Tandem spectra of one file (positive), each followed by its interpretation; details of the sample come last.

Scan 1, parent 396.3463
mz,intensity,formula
86.0959,60,C5H12N+
132.1010,100,C6H14NO2+
133.1042,13,
265.2529,7,
350.3406,7,C23H44NO+ (loss of CH2O2)
396.3460,33,precursor
Annotation?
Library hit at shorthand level: FA 18:1 amide of leucine | C24H45NO3 | [M+H]+. Retention time: 7.7 min.

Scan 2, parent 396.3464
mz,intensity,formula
86.0954,57,C5H12N+
132.1010,100,C6H14NO2+
133.1021,5,
299.1626,5,
350.3401,7,C23H44NO+ (loss of CH2O2)
396.3493,26,
Which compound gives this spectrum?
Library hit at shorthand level: FA 18:1 amide of leucine | C24H45NO3 | [M+H]+. Double-bond position and branching are not determined. Retention time: 7.7 min.

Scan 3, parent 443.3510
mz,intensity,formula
80.0562,9,
81.0682,9,
83.0844,10,C6H11+
85.1029,9,
95.0851,13,C7H11+
97.1004,17,C7H13+
107.0826,12,
109.1002,10,C8H13+
111.1121,12,
121.1006,9,C9H13+
123.1175,8,
125.1324,19,C9H17+
137.1029,9,
161.0629,10,
165.0894,100,C10H13O2+
165.1635,11,C12H21+
177.0934,10,
189.1299,12,
205.1182,19,
207.2088,9,C15H27+
216.1125,9,
261.2583,11,
262.2271,8,
263.2739,13,
425.3394,8,C29H45O2+ (loss of H2O)
427.3542,22,
441.3435,9,
443.3506,90,
Which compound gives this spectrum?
The ion is C29H47O3+. Retention time: 7.8 min.
Chance of each structure for C29H46O3 [M+H]+: CC(C)=CCCC(C)=CCCC(C)=CCCC(C)(O)CCc1c(C)c(O)c(C)c(C)c1O (0.22) | CC(C)=CCCC(C)=CCCC(C)=CCCC(C)(O)CCc1c(C)c(C)c(O)c(O)c1C (0.11) | CCC(C)=CCCC(C)=CCCC(C)=CCC(C)(O)CCc1c(C)c(O)c(C)c(C)c1O (0.06) | other (0.61)

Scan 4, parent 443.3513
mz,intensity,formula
83.0838,8,
95.0850,12,C7H11+
111.1173,11,
139.0759,13,
141.1603,9,
149.0953,31,C10H13O+
150.1055,10,
151.1492,9,
165.0895,100,C10H13O2+
166.0964,8,
175.0724,9,
177.0921,10,
179.1762,12,
187.1124,12,
193.1942,10,C14H25+
199.0598,9,
203.1776,8,C15H23+
205.1211,10,C13H17O2+
207.1466,8,
261.2496,16,
262.2611,16,
297.2757,19,C19H37O2+
330.9989,9,
425.3332,15,
427.3551,23,
428.3460,13,
441.3366,17,
443.3513,58,precursor
What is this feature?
The ion is C29H47O3+. Retention time: 7.8 min.
Chance of each structure for C29H46O3 [M+H]+: CC(C)=CCCC(C)=CCCC(C)=CCCC(C)(O)CCc1c(C)c(O)c(C)c(C)c1O (0.22) | CCC(C)=CCCC(C)=CCCC(C)=CCC(C)(O)CCc1c(C)c(O)c(C)c(C)c1O (0.07) | CC(C)=CCCC(C)=CCCC(C)=CCCC(C)(O)CCc1c(C)c(C)c(O)c(O)c1C (0.07) | other (0.64)

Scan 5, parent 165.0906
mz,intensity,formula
83.0496,5,C5H7O+ (loss of C5H6O)
122.0725,13,C8H10O+•
137.0945,11,C9H13O+ (loss of CO)
165.0902,100,precursor
Best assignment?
The ion is C10H13O2+. May be an in-source fragment. Retention time: 8.1 min.

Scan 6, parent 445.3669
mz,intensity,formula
83.0849,4,C6H11+
137.0947,6,C9H13O+
165.0897,100,C10H13O2+
166.0942,15,
177.0896,6,C11H13O2+
205.1218,8,C13H17O2+
311.2946,6,
427.3555,25,C29H47O2+ (loss of H2O)
428.3618,14,C29H48O2+•
445.3651,6,precursor
Which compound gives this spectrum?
The ion is C29H49O3+. Retention time: 8.2 min.

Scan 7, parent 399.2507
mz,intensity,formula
83.0831,9,
101.0958,26,C6H13O+
103.1018,4,
135.1206,6,
143.0120,16,
183.1226,4,
199.0709,40,C6H16O5P+
217.8882,4,
243.1136,8,
255.1364,4,
299.1616,100,C12H28O6P+
300.1676,19,
338.3474,5,
366.9513,4,
382.3005,4,
399.2491,73,precursor
What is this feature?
C18H39O7P, [M+H]+: Tri(butoxyethyl)phosphate or an isomer (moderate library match). CCCCOCCOP(=O)(OCCOCCCC)OCCOCCCC. Retention time: 8.5 min.

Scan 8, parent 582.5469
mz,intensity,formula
109.0978,6,
165.0892,37,C10H13O2+
205.1240,5,
252.2671,14,C17H34N+
253.2771,4,
257.1775,4,
264.2672,100,C18H34N+
265.2733,13,
282.2746,12,
283.2894,6,
329.2421,5,
490.7355,4,
516.5242,4,
528.5112,7,C36H66NO+ (loss of 3 H2O)
546.5200,11,C36H68NO2+ (loss of 2 H2O)
547.5270,6,
558.0188,4,
564.5399,50,
565.5417,23,
566.5417,8,
580.8186,4,
582.5463,6,precursor
What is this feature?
Likely formula C36H71NO4 ([M+H]+, ion C36H72NO4+). Retention time: 8.8 min.

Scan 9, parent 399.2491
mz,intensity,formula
83.0851,7,C6H11+
101.0949,29,C6H13O+ (*CCOCCCC)
124.9969,4,
149.1288,4,
199.0734,55,
239.1853,5,
299.1602,95,C12H28O6P+ (*OP(=O)(OCCOCCCC)OCCOCCCC)
300.1658,5,
399.2477,100,precursor
Annotation?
[M+H]+ of Tri(butoxyethyl)phosphate (C18H39O7P); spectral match. CCCCOCCOP(=O)(OCCOCCCC)OCCOCCCC. Retention time: 9.1 min.

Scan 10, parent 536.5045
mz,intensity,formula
81.0695,6,C6H9+
89.0565,5,
95.0844,5,C7H11+
100.0763,8,
101.0741,5,
137.1036,5,
165.0920,12,
174.1362,5,
198.9060,5,
252.2678,12,C17H34N+
258.2502,5,
262.2554,9,
264.2666,100,C18H34N+
265.2722,20,
266.2639,7,
277.0262,5,
282.2761,54,C18H36NO+
283.2745,7,
299.3077,9,
300.3061,13,
367.3261,6,
488.4775,5,C33H62NO+ (loss of CH4O2)
500.2864,6,
501.4900,12,C34H63NO+•
518.4912,84,C34H64NO2+ (loss of H2O)
519.4883,20,
533.3474,13,
534.5109,5,
What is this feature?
ceramide; Cer 18:1;O2/16:1; C34H65NO3; [M+H]+. Retention time: 9.4 min.

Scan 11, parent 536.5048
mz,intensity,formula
98.9841,7,
165.0895,7,C10H13O2+
184.9272,7,
209.0655,5,
216.9237,5,
236.2329,15,
237.2432,7,
251.2490,4,
252.2745,8,
255.2409,7,
264.2678,100,C18H34N+
265.2714,53,
282.2755,58,C18H36NO+
283.2914,10,
299.2996,6,
500.4768,12,C34H62NO+ (loss of 2 H2O)
501.4842,7,
518.3976,5,
518.4918,55,C34H64NO2+ (loss of H2O)
519.4976,20,
520.5167,5,
533.3505,5,
533.3814,5,
534.3812,7,
Best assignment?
Fragments are those of a ceramide. Mass fits Cer 18:1;O2/16:1, C34H65NO3, as [M+H]+. Retention time: 9.4 min.

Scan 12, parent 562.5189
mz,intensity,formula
121.1020,4,
135.1169,5,C10H15+
165.0896,20,C10H13O2+
252.2686,7,
262.2445,5,
264.2678,100,C18H34N+
265.2673,18,
281.2875,4,
282.2780,45,C18H36NO+
283.2628,13,C18H35O2+
309.3258,6,
310.3108,22,
327.3296,8,
515.3158,5,
526.5090,6,
527.4807,4,C36H63O2+ (loss of H2O + NH3)
544.5100,82,
545.5098,29,C36H67NO2+•
546.5171,10,
559.3780,14,
560.3851,13,
Which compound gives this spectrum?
Level 3: Cer 18:1;O2/18:2 | C36H67NO3 | [M+H]+. Retention time: 9.5 min.

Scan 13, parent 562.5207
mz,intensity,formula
165.0894,13,C10H13O2+
252.2694,8,
264.2677,76,C18H34N+
265.2699,14,
266.2780,5,
282.2775,26,C18H36NO+
283.2670,11,
310.3078,8,C20H40NO+
526.5025,5,
544.5086,100,C36H66NO2+ (loss of H2O)
545.5115,22,
559.3755,11,
560.3880,8,
Identity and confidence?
Level 3: Cer 18:1;O2/18:2 | C36H67NO3 | [M+H]+. Retention time: 9.5 min.

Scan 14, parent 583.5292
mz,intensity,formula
97.0983,6,
123.1162,4,C9H15+
135.1179,4,
149.1320,9,C11H17+
157.1199,4,
181.1584,6,C12H21O+
199.1681,4,C12H23O2+
227.2010,8,
247.2430,11,
248.2454,7,
265.2518,45,C18H33O+
266.2559,9,
281.2474,4,C18H33O2+
283.2619,100,C18H35O2+
284.2673,20,
299.2568,53,C18H35O3+
300.2596,16,
529.5095,5,
530.5062,7,
546.5176,4,
548.5209,5,
Identity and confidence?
Likely formula C36H70O5 ([M+H]+, ion C36H71O5+). Retention time: 9.5 min.
Chance of each structure for C36H70O5 [M+H]+: 12-(12-hydroxyoctadecanoyloxy)octadecanoic acid, CCCCCCC(O)CCCCCCCCCCC(=O)OC(CCCCCC)CCCCCCCCCCC(=O)O (0.13) | 12-(7-hydroxyoctadecanoyloxy)octadecanoic acid, CCCCCCCCCCCC(O)CCCCCC(=O)OC(CCCCCC)CCCCCCCCCCC(=O)O (0.06) | other (0.81)

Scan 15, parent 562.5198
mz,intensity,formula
124.0855,7,
165.0908,25,C10H13O2+
252.2668,9,C17H34N+
262.2542,7,
264.2677,100,C18H34N+
265.2708,17,
282.2789,24,C18H36NO+
283.2786,11,
310.3158,15,
515.3148,4,
526.5038,8,
544.5078,48,C36H66NO2+ (loss of H2O)
545.5122,18,
546.5059,4,
546.5410,4,
559.3825,15,
Which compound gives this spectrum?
Lipid: Cer 18:1;O2/18:2 (C36H67NO3, [M+H]+). Retention time: 9.5 min.

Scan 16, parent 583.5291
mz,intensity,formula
149.1315,6,C11H17+
167.1402,6,
171.1375,6,C10H19O2+
177.1649,4,
227.2037,5,
247.2406,16,C18H31+
265.2514,52,C18H33O+
266.2567,19,
283.2623,100,C18H35O2+
284.2658,24,
299.2584,23,
300.2566,6,
529.5022,6,
530.4962,4,
547.5057,5,C36H67O3+ (loss of 2 H2O)
548.5112,4,
Which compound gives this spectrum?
Likely formula C36H70O5 ([M+H]+, ion C36H71O5+). Likely class: Fatty Acyls. Retention time: 9.6 min.
Chance of each structure for C36H70O5 [M+H]+: 12-(12-hydroxyoctadecanoyloxy)octadecanoic acid, CCCCCCC(O)CCCCCCCCCCC(=O)OC(CCCCCC)CCCCCCCCCCC(=O)O (0.13) | 12-(7-hydroxyoctadecanoyloxy)octadecanoic acid, CCCCCCCCCCCC(O)CCCCCC(=O)OC(CCCCCC)CCCCCCCCCCC(=O)O (0.06) | other (0.81)

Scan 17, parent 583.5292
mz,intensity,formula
97.0997,4,C7H13+
123.1155,5,C9H15+
129.0888,5,
139.1110,5,C9H15O+
149.1300,4,
157.1225,5,
167.1444,4,
199.1700,5,
247.2408,10,C18H31+
265.2529,48,
266.2541,9,
283.2625,100,C18H35O2+
284.2675,15,
299.2564,20,C18H35O3+
300.2594,5,
529.5015,6,
547.5106,7,
Which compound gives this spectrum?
Likely formula C36H70O5 ([M+H]+, ion C36H71O5+). Likely class: Fatty Acyls. Retention time: 9.6 min.
Chance of each structure for C36H70O5 [M+H]+: 12-(12-hydroxyoctadecanoyloxy)octadecanoic acid, CCCCCCC(O)CCCCCCCCCCC(=O)OC(CCCCCC)CCCCCCCCCCC(=O)O (0.13) | 12-(7-hydroxyoctadecanoyloxy)octadecanoic acid, CCCCCCCCCCCC(O)CCCCCC(=O)OC(CCCCCC)CCCCCCCCCCC(=O)O (0.06) | other (0.81)

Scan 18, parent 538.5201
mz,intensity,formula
95.0854,6,C7H11+
97.0949,10,
119.0852,7,C9H11+
137.1315,7,C10H17+
165.0906,11,C10H13O2+
201.8076,8,
237.2158,7,
240.2653,6,
256.3004,7,
263.2605,12,
264.2654,20,C18H34N+
265.8332,10,
266.2899,10,
267.2958,6,
281.2947,20,
282.2781,40,C18H36NO+
283.2826,23,
284.2926,21,C18H38NO+
299.3050,18,
356.0679,8,
460.3349,7,
478.4823,7,
497.3751,6,
502.5006,8,
518.5152,7,
520.5098,41,
521.5157,29,
538.5176,100,precursor
What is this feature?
Cer 18:1;O2/16:0, C34H67NO3, [M+H]+; ceramide by its class-specific fragments. Retention time: 9.6 min.

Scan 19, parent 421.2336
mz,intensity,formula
86.0333,9,
146.9809,13,C2H5NaO4P+
171.1392,5,
195.1219,13,
203.0431,5,C6H13NaO4P+
221.0593,14,
222.0577,11,
321.1424,37,C12H27NaO6P+
322.1488,20,
405.1654,6,
417.2744,6,
419.1859,6,
421.2313,100,precursor
Annotation?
[M+Na]+ of C18H39O7P: Tri(butoxyethyl)phosphate, CCCCOCCOP(=O)(OCCOCCCC)OCCOCCCC, or an isomer much like it. Likely class: Organic phosphoric acids and derivatives. Retention time: 9.6 min.
Chance of each structure for C18H39O7P [M+Na]+: Tri(butoxyethyl)phosphate, CCCCOCCOP(=O)(OCCOCCCC)OCCOCCCC (0.39) | other (0.61)

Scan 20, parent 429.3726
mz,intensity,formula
137.0941,3,C9H13O+
149.0948,4,C10H13O+
163.1120,6,
164.0826,5,
165.0903,58,C10H13O2+
166.0941,4,
177.0897,5,C11H13O2+
191.1068,6,
205.1202,8,C13H17O2+
219.1364,6,C14H19O2+
427.3008,3,
429.3721,100,precursor
Annotation?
The ion is C29H49O2+. Retention time: 9.7 min.

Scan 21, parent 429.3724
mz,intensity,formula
136.0872,3,
149.0956,4,C10H13O+
163.1114,8,C11H15O+
164.0818,8,C10H12O2+•
165.0907,58,C10H13O2+
166.0923,4,
175.1114,3,C12H15O+
177.0895,7,C11H13O2+
191.1063,7,C12H15O2+
205.1205,11,C13H17O2+
219.1364,4,C14H19O2+
233.1534,3,C15H21O2+
303.2309,2,C20H31O2+
427.3012,5,
429.3723,100,precursor
Identity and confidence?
The ion is C29H49O2+. Retention time: 9.7 min.

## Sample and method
Organism or sample type: Homo sapiens
Instrument: maXis
Study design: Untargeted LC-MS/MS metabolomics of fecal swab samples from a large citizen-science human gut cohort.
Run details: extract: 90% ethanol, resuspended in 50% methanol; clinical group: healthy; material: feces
Study: AmericanGut3K dataset
